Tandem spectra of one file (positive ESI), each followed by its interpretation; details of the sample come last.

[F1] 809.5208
406.2658|4
405.2625|27 (C24H37O5+)
388.2557|20
387.2530|100 (C24H35O4+)
373.2704|14 (C24H37O3+)
371.2505|4
370.2478|16
369.2423|64 (C24H33O3+)
355.2643|6
352.2360|12
351.2332|50
341.2480|4
323.2355|14 (C23H31O+)
305.2274|8
What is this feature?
Composition C48H73O10+; not identified further. Likely class: Steroids and steroid derivatives. Retention 4.7 min.

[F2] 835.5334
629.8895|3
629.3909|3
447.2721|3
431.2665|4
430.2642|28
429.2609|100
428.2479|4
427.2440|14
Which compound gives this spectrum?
Composition C48H76NaO10+; not identified further. Likely class: Steroids and steroid derivatives. Retention 5.0 min.

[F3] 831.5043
445.2568|3
431.2789|3
429.2554|4
428.2487|24
427.2456|100
405.2654|6
388.2595|3
387.2520|10 (C24H35O4+)
373.2740|10
371.2577|5
369.2419|4 (C24H33O3+)
355.2624|3
353.2460|5
351.2298|3
Which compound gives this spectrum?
Putatively 3a-7,12-diketo-cholanic-acid (C24H36O5, [2M+Na]+): CC(CCC(=O)O)C1CCC2C3C(=O)CC4CC(O)CCC4(C)C3CC(=O)C12C. (Steroids and steroid derivatives). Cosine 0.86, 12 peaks. Retention 4.7 min.

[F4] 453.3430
453.3423|100 (C24H45N4O4+ precursor)
436.3365|14
435.3315|38 (C24H43N4O3+)
337.2313|5
336.2243|12 (C18H30N3O3+)
326.2812|11 (C23H36N+)
227.1734|11 (C12H23N2O2+)
226.1889|16 (C12H24N3O+)
211.1511|8
210.1489|55 (C12H20NO2+)
209.1640|45 (C12H21N2O+)
182.1537|20 (C11H20NO+)
126.0899|4 (C7H12NO+)
100.1111|38 (C6H14N+)
What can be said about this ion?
Composition C24H45N4O4+; not identified further. Likely class: Lactams. Retention 3.5 min.

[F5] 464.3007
428.2799|21 (C26H38NO4+)
410.2677|21 (C26H36NO3+)
353.2466|25 (C24H33O2+)
336.2386|36
335.2359|100 (C24H31O+)
318.2275|16
317.2258|46 (C24H29+)
253.1580|22 (C18H21O+)
235.1486|22 (C18H19+)
227.1412|42 (C16H19O+)
225.1632|11 (C17H21+)
223.1482|11 (C17H19+)
209.1319|22 (C16H17+)
199.1479|16 (C15H19+)
What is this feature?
Ion C26H42NO6+, likely [M+H]+ of C26H41NO6; structure open. Likely class: Steroids and steroid derivatives. Retention 4.5 min.
Chance of each structure for C26H41NO6 [M+H]+: 7-oxo-glycodeoxycholate, CC(CCC(=O)NCC(=O)O)C1CCC2C3C(=O)CC4CC(O)CCC4(C)C3CC(O)C12C (49%) | not listed (51%)

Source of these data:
Organism: Acinonyx jubatus
MS platform: maXis
Sample metadata: health: healthy; material: feces
Title: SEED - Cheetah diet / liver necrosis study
Tags: cheetah, liver, diet, food, fecal
